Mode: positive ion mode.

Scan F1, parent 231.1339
70.0660:43[C4H8N+] 97.0292:40[C5H5O2+] 109.0654:40[C7H9O+] 114.0919:36[C6H12NO+] 116.0712:71[C5H10NO2+] 123.0922:35[C7H11N2+] 139.0759:43[C8H11O2+ loss of C2H8N2O2] 185.0928:65[C8H13N2O3+ loss of C2H6O] 186.0349:53 186.0767:39[C8H12NO4+ loss of C2H7N] 186.1129:34[C9H16NO3+ loss of CH3NO] 204.0452:41 213.1243:85[C10H17N2O3+ loss of H2O] 214.1080:100[C10H16NO4+ loss of NH3]
Composition C10H19N2O4+; not identified further. Confidence 0.99. RT = 169 s

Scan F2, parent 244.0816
70.0659:29[C4H8N+] 84.0452:26[C4H6NO+] 97.0291:65[C5H5O2+] 130.0503:100[C5H8NO3+] 142.0503:14[C6H8NO3+] 179.0822:14 180.0660:39[C9H10NO3+ loss of CH2O2 + H2O] 197.0926:19 198.1126:11 208.0612:11[C10H10NO4+ loss of 2 H2O] 209.0927:10 226.0717:60[C10H12NO5+ loss of H2O] 227.1031:15 244.0823:13[C10H14NO6+ (precursor)]
Composition C10H14NO6+; not identified further. Confidence 1.00. RT = 170 s

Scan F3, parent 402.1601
69.0341:19[C4H5O+] 81.0340:19[C5H5O+] 84.0452:32 85.0293:68[C4H5O2+] 97.0292:40[C5H5O2+] 109.0291:46[C6H5O2+] 127.0395:100[C6H7O3+] 145.0500:62[C6H9O4+] 155.0111:24 187.0601:81[C8H11O5+] 205.0716:70[C8H13O6+] 241.0812:20 276.1187:21 384.1312:40
Composition C14H28NO12+; not identified further. Confidence 0.91. RT = 170 s

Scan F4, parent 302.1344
70.0659:3[C4H8N+] 85.0292:2[C4H5O2+] 122.0606:13[C7H8NO+] 127.0870:3[C6H11N2O+] 128.0712:6[C6H10NO2+] 138.0918:3[C8H12NO+] 140.0348:4[C6H6NO3+] 140.0711:19[C7H10NO2+] 256.1302:5[C11H18N3O4+ loss of CH2O2] 257.1128:3 284.0768:3 284.1152:6 284.1508:3 302.1347:100[C12H20N3O6+ (precursor)]
Likely formula C12H19N3O6 ([M+H]+, ion C12H20N3O6+). Confidence 0.78. RT = 171 s

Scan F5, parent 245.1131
70.0660:23[C4H8N+] 84.0452:16[C4H6NO+] 116.0712:6[C5H10NO2+] 134.0453:16[C4H8NO4+] 149.0715:6[C8H9N2O+ loss of C2H8O4] 161.0715:10[C9H9N2O+ loss of CH8O4] 163.0872:11[C9H11N2O+ loss of CH6O4] 167.0823:9[C8H11N2O2+ loss of C2H6O3] 179.0822:41[C9H11N2O2+ loss of CH6O3] 191.0822:22[C10H11N2O2+ loss of 3 H2O] 197.0926:62[C9H13N2O3+ loss of CH4O2] 209.0927:34[C10H13N2O3+ loss of 2 H2O] 227.1033:47[C10H15N2O4+ loss of H2O] 245.1134:100[C10H17N2O5+ (precursor)]
Composition C10H17N2O5+; not identified further. Confidence 1.00. RT = 172 s

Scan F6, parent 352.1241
84.0453:17[C4H6NO+] 97.0291:19[C5H5O2+] 127.0397:10[C6H7O3+] 130.0504:100[C5H8NO3+] 154.0503:14[C7H8NO3+] 166.0535:10 190.0714:17[C7H12NO5+] 192.0662:14[C10H10NO3+] 220.0833:16[C8H14NO6+] 240.0875:23[C11H14NO5+] 252.0880:13[C12H14NO5+] 288.1090:35[C12H18NO7+ loss of CH2O2 + H2O] 306.1487:9 334.1099:15
Composition C13H22NO10+; not identified further. Class: Carboxylic acids and derivatives. Confidence 1.00. RT = 172 s

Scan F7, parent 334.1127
70.0660:38[C4H8N+] 72.0817:100[C4H10N+] 81.0343:21[C5H5O+] 97.0290:20[C5H5O2+] 102.0556:25[C4H8NO2+] 130.0505:52[C5H8NO3+] 141.1026:21 146.0816:28[C6H12NO3+] 166.0537:35 201.1241:82 217.0832:38 229.1194:25 237.0908:25 316.1404:26
Composition C13H20NO9+; not identified further. This ion alone may not settle the call. Confidence 0.91. RT = 173 s

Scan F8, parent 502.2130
70.0660:100[C4H8N+] 84.0450:17[C4H6NO+] 130.0505:19[C5H8NO3+] 147.0770:26[C5H11N2O3+] 156.0774:20[C6H10N3O2+] 199.1084:57[C9H15N2O3+] 227.1035:57[C10H15N2O4+] 240.0983:17[C10H14N3O4+] 241.0834:30[C10H13N2O5+] 258.1096:58[C10H16N3O5+] 259.0931:27[C10H15N2O6+] 273.0668:37[C17H9N2O2+] 318.1314:43[C12H20N3O7+] 484.1931:17
Likely formula C20H31N5O10 ([M+H]+, ion C20H32N5O10+). Confidence 0.98. RT = 173 s

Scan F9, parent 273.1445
84.0451:7[C4H6NO+] 97.0290:68[C5H5O2+] 109.0289:8[C6H5O2+] 114.0554:6[C5H8NO2+] 127.0393:7[C6H7O3+] 130.0501:100[C5H8NO3+] 142.0501:24[C6H8NO3+] 154.0501:5[C7H8NO3+] 164.0709:6[C9H10NO2+] 192.0658:20[C10H10NO3+ loss of C2H11NO2] 210.0765:5[C10H12NO4+ loss of C2H9NO] 226.0714:18 238.0712:63 256.0818:18
Composition C12H21N2O5+; not identified further. This ion alone may not settle the call. Confidence 0.92. RT = 174 s

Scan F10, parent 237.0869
81.0342:9[C5H5O+] 84.0451:8[C4H6NO+] 97.0291:13[C5H5O2+] 109.0289:58[C6H5O2+] 114.0555:4[C5H8NO2+] 130.0503:6[C5H8NO3+] 142.0503:7[C6H8NO3+ loss of C5H5NO] 154.0502:34[C7H8NO3+ loss of C4H5NO] 164.0710:32[C9H10NO2+ loss of C2H3NO2] 174.0765:6 192.0658:100[C10H10NO3+ loss of CH3NO] 210.0767:10[C10H12NO4+ loss of HCN] 237.0879:4[C11H13N2O4+ (precursor)]
Composition C11H13N2O4+; not identified further. Confidence 1.00. RT = 175 s

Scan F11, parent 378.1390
88.0401:83[C3H6NO2+] 95.0499:14[C6H7O+] 111.0447:38[C6H7O2+] 136.0763:100[C8H10NO+] 154.0869:41[C8H12NO2+] 180.0665:17[C9H10NO3+] 198.0759:16 216.0883:16[C9H14NO5+] 234.0978:17[C9H16NO6+] 280.1187:23[C14H18NO5+ loss of CH6O5] 290.1365:14 298.1296:45[C14H20NO6+ loss of CH4O4] 360.1210:17 360.1654:16
Composition C15H24NO10+; not identified further. Confidence 0.97. RT = 176 s

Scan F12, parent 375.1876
70.0659:100[C4H8N+] 71.0693:32 72.0816:35[C4H10N+] 130.0503:48[C5H8NO3+] 147.0769:65[C5H11N2O3+] 199.1082:28[C9H15N2O3+] 200.0915:18[C7H12N4O3+•] 200.1113:32 201.1240:39[C9H17N2O3+] 214.1079:19[C10H16NO4+] 228.1070:22 258.1090:22[C10H16N3O5+] 260.0965:25 357.1302:30
Likely formula C15H26N4O7 ([M+H]+, ion C15H27N4O7+). Confidence 0.98. RT = 176 s

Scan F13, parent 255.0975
84.0452:6[C4H6NO+] 97.0291:100[C5H5O2+] 109.0290:4[C6H5O2+] 114.0555:7[C5H8NO2+] 127.0395:8[C6H7O3+] 130.0503:14[C5H8NO3+] 136.0398:8[C7H6NO2+] 142.0503:17[C6H8NO3+] 177.1027:3 180.0659:4 192.0659:7[C10H10NO3+ loss of CH5NO2] 226.0716:7[C10H12NO5+ loss of CH3N] 238.0716:11[C11H12NO5+ loss of NH3] 255.0988:7[C11H15N2O5+ (precursor)]
Composition C11H15N2O5+; not identified further. Confidence 0.99. RT = 178 s

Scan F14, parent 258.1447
70.0659:4[C4H8N+] 84.0451:20[C4H6NO+] 84.0815:7[C5H10N+] 108.0450:5[C6H6NO+] 126.0554:19[C6H8NO2+] 130.0501:100[C5H8NO3+] 213.1239:11[C10H17N2O3+ loss of CH3NO]
Composition C11H20N3O4+; not identified further. Confidence 0.94. RT = 178 s

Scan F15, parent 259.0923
84.0452:19[C4H6NO+] 84.0815:9[C5H10N+] 130.0503:100[C5H8NO3+] 213.1241:14
Composition C10H15N2O6+; not identified further. Confidence 1.00. RT = 179 s

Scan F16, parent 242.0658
70.0659:11[C4H8N+] 81.0343:38[C5H5O+] 84.0452:17[C4H6NO+] 85.0292:11[C4H5O2+] 112.0399:19[C5H6NO2+] 126.0919:18[C7H12NO+] 130.0504:19[C5H8NO3+] 136.0398:13[C7H6NO2+] 154.0503:53[C7H8NO3+ loss of C3H4O3] 156.0772:14 180.1026:17 196.0959:15 224.0918:36 242.0665:100[C10H12NO6+ (precursor)]
Composition C10H12NO6+; not identified further. Confidence 0.97. RT = 179 s.
Candidates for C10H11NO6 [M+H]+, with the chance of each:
2,4-Dihydroxy-7,8-dimethoxy-2H-1,4-benzoxazin-3(4H)-one, COc1ccc2c(c1OC)OC(O)C(=O)N2O, p=16%
other, p=84%

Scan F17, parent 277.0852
56.0504:4 84.0451:20[C4H6NO+] 97.0291:3 102.0556:7[C4H8NO2+] 130.0504:21[C5H8NO3+] 130.0867:28[C6H12NO2+] 148.0608:7[C5H10NO4+] 166.0537:14[C5H12NO3S+] 167.0820:13[C8H11N2O2+] 186.0082:3 195.0768:22[C9H11N2O3+ loss of CH6O2S] 213.0876:100[C9H13N2O4+ loss of CH4OS] 259.0714:3 277.0870:5[C10H17N2O5S+ (precursor)]
Composition C10H17N2O5S+; not identified further. Class: Carboxylic acids and derivatives. Confidence 1.00. RT = 179 s

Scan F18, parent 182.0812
87.0448:51[C4H7O2+ loss of C5H5NO] 96.0451:57[C5H6NO+ loss of C4H6O2] 111.0448:2 113.9641:2 123.0923:2 136.0761:2 154.0868:4[C8H12NO2+ loss of CO] 164.0710:3[C9H10NO2+ loss of H2O] 165.1029:9 182.0817:100[C9H12NO3+ (precursor)]
Composition C9H12NO3+; not identified further. Confidence 0.99. RT = 180 s

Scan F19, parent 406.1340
70.0660:12[C4H8N+] 73.0292:17[C3H5O2+] 84.0453:13[C4H6NO+] 97.0292:33[C5H5O2+] 130.0504:100[C5H8NO3+] 226.0720:52[C10H12NO5+] 238.0718:51[C11H12NO5+] 256.0818:28[C11H14NO6+] 274.0922:12 275.1244:18 322.1401:13 342.1678:13 371.1449:13 388.1719:21
Composition C16H24NO11+; not identified further. Confidence 0.95. RT = 182 s

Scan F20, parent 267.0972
70.0659:86[C4H8N+] 84.0816:6[C5H10N+] 97.0291:5[C5H5O2+] 136.0624:5 150.0917:38[C9H12NO+] 153.0412:14 162.0919:7[C10H12NO+] 168.0657:5[C8H10NO3+ loss of C4H5NO2] 176.0712:11[C10H10NO2+ loss of C2H5NO3] 177.1392:5 222.0768:100[C11H12NO4+ loss of CH3NO] 249.0617:6 249.0891:5[C12H13N2O4+ loss of H2O] 267.0986:24[C12H15N2O5+ (precursor)]
Likely formula C12H14N2O5 ([M+H]+, ion C12H15N2O5+). Confidence 0.86. RT = 182 s

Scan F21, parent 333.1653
72.0816:89[C4H10N+] 126.0555:40[C6H8NO2+] 130.0504:16[C5H8NO3+] 150.0917:28[C9H12NO+] 168.0658:19[C8H10NO3+] 182.1183:22[C10H16NO2+] 189.1239:31[C8H17N2O3+] 198.1127:21[C10H16NO3+] 216.1237:55[C10H18NO4+] 267.1346:100[C13H19N2O4+ loss of CH6O3] 297.1459:31[C14H21N2O5+ loss of 2 H2O] 315.1209:42 315.1573:36[C14H23N2O6+ loss of H2O] 333.1666:22[C14H25N2O7+ (precursor)]
Tentative composition C14H25N2O7+. Confidence 0.83. RT = 183 s

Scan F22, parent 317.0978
70.0660:7[C4H8N+] 84.0452:7[C4H6NO+] 114.0554:8[C5H8NO2+] 129.1029:6[C6H13N2O+] 130.0506:12[C5H8NO3+] 142.0504:100[C6H8NO3+] 142.0864:10[C7H12NO2+] 170.0454:29[C7H8NO4+] 182.0815:8[C9H12NO3+] 188.0559:30[C7H10NO5+] 200.0925:9[C9H14NO4+] 271.1291:14 299.1258:21 300.1459:8
Likely formula C12H16N2O8 ([M+H]+, ion C12H17N2O8+). Confidence 0.76. RT = 183 s

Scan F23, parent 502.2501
70.0660:35[C4H8N+] 110.0722:19[C5H8N3+] 156.0774:100[C6H10N3O2+] 188.0921:11[C8H14NO4+] 199.1080:17[C9H15N2O3+] 227.1030:19[C10H15N2O4+] 235.1450:10[C13H19N2O2+] 241.0814:8 258.1098:23[C10H16N3O5+] 259.0924:12[C8H13N5O5+•] 265.1555:40[C14H21N2O3+] 283.1669:12[C14H23N2O4+] 293.1522:11 318.1320:18[C12H20N3O7+]
Likely formula C21H35N5O9 ([M+H]+, ion C21H36N5O9+). Confidence 0.98. RT = 183 s

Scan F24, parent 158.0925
70.0659:7[C4H8N+ loss of C2H4N2O2] 78.9978:1 106.9926:11 112.0764:3 112.0873:15[C5H10N3+ loss of CH2O2] 112.1122:1 115.0873:1[C5H11N2O+ loss of HNCO] 116.0711:2[C5H10NO2+ loss of CH2N2] 125.0031:5 140.0346:1 140.0709:1 140.0904:1 141.0663:2[C6H9N2O2+ loss of NH3] 158.0929:100[C6H12N3O2+ (precursor)]
Likely formula C6H11N3O2 ([M+H]+, ion C6H12N3O2+). Class: Carboxylic acids and derivatives. Confidence 0.92. RT = 184 s.
Candidates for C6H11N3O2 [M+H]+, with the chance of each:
NC1=NCCCC(C(=O)O)N1, p=24%
other, p=76%

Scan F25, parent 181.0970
71.0500:16[C4H7O+] 84.0451:10[C4H6NO+ loss of C5H7NO] 87.0448:18[C4H7O2+ loss of C5H6N2] 96.0451:21[C5H6NO+ loss of C4H7NO] 123.0921:29[C7H11N2+ loss of C2H2O2] 135.0453:13[C8H7O2+ loss of CH6N2] 136.0762:12[C8H10NO+ loss of CH3NO] 153.0753:17 154.0867:16[C8H12NO2+ loss of HCN] 163.0182:12 163.0390:12 163.0863:14 164.0710:18[C9H10NO2+ loss of NH3] 181.0974:100[C9H13N2O2+ (precursor)]
Composition C9H13N2O2+; not identified further. Confidence 1.00. RT = 184 s

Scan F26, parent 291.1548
72.0816:19[C4H10N+] 81.0342:14[C5H5O+] 84.0452:41[C4H6NO+] 85.0292:17[C4H5O2+] 97.0290:20[C5H5O2+] 127.0395:27[C6H7O3+] 130.0504:100[C5H8NO3+] 130.0865:27[C6H12NO2+] 144.1024:41[C7H14NO2+] 172.0608:23[C7H10NO4+] 238.0709:14 242.1028:28[C11H16NO5+ loss of CH7NO] 256.1192:17[C12H18NO5+ loss of H2O + NH3] 274.1294:90[C12H20NO6+ loss of NH3]
Composition C12H23N2O6+; not identified further. Confidence 0.97. RT = 186 s

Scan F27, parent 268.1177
70.0659:100[C4H8N+] 84.0815:6[C5H10N+] 136.0622:3 136.0759:5[C8H10NO+] 162.0917:7[C10H12NO+] 176.0712:8[C10H10NO2+ loss of C3H8O3] 222.0767:69[C11H12NO4+ loss of C2H6O] 223.0803:4 250.1105:4 268.1182:53[C13H18NO5+ (precursor)]
Tentative composition C13H18NO5+. Confidence 0.62. RT = 186 s

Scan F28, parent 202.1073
86.0971:2[C5H12N+] 88.0764:2[C4H10NO+] 96.0813:2[C6H10N+] 102.0920:2[C5H12NO+] 114.0555:2[C5H8NO2+ loss of C4H8O2] 142.0867:3[C7H12NO2+ loss of C2H4O2] 155.0706:4[C8H11O3+ loss of CH5NO] 156.0658:2[C7H10NO3+ loss of C2H6O] 156.1024:10[C8H14NO2+ loss of CH2O2] 161.0027:2 166.0866:2[C9H12NO2+ loss of 2 H2O] 184.0973:19[C9H14NO3+ loss of H2O] 184.1337:6 202.1077:100[C9H16NO4+ (precursor)]
Composition C9H16NO4+; not identified further. Confidence 1.00. RT = 186 s

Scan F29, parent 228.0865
72.0816:73[C4H10N+] 73.0292:27[C3H5O2+] 84.0452:24[C4H6NO+] 97.0291:22[C5H5O2+] 142.0867:28[C7H12NO2+ loss of C3H2O3] 146.0603:20[C9H8NO+ loss of CH6O4] 150.0554:18[C8H8NO2+ loss of C2H6O3] 150.0917:24[C9H12NO+ loss of CH2O4] 168.0660:27[C8H10NO3+ loss of C2H4O2] 192.0660:34[C10H10NO3+ loss of 2 H2O] 192.1018:18 210.0765:37[C10H12NO4+ loss of H2O] 210.1125:25 228.0870:100[C10H14NO5+ (precursor)]
Composition C10H14NO5+; not identified further. Confidence 0.99. RT = 187 s

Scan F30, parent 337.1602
72.0816:23[C4H10N+] 130.0504:12[C5H8NO3+] 150.0918:11[C9H12NO+] 154.0503:13[C7H8NO3+] 162.0555:9[C9H8NO2+] 175.1083:20[C7H15N2O3+] 180.0660:5[C9H10NO3+] 216.1238:12[C10H18NO4+] 226.0719:7[C10H12NO5+] 253.1189:100[C12H17N2O4+ loss of CH8O4] 265.0603:10 283.1297:24[C13H19N2O5+ loss of 3 H2O] 301.1404:27[C13H21N2O6+ loss of 2 H2O] 319.1514:10[C13H23N2O7+ loss of H2O]
Likely formula C13H24N2O8 ([M+H]+, ion C13H25N2O8+). Confidence 0.99. RT = 187 s

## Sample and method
Source given for the study: cereal vinegar sediment (food)
Mass spectrometer: Q Exactive HF-X
Material: cereal vinegar sediment
Extract: 80% methanol
Method: positive mode, HSS T3, Q Exactive HF-X
Project: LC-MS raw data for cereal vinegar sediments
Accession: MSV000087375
